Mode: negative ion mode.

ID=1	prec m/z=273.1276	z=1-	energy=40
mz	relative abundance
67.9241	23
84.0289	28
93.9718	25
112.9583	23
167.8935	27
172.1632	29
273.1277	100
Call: No confident match or formula. RT = 4.8 min

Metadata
Source: Mus musculus
Mass spectrometer: Thermo Q Exactive HF hybrid Orbitrap
Preparation in this study: Tissue homogenized in methanol-acetonitrile-water, freeze-dried, redissolved in 50% methanol; UPLC BEH C18 with Q Exactive HF, positive and negative mode, DDA MS1 120,000 resolution, m/z 70-1050.
Run details: treatment: cold exposure 4 C; time: 2 days; method: negative mode, BEH C18; genotype: wild type; material: brown adipose tissue
Project: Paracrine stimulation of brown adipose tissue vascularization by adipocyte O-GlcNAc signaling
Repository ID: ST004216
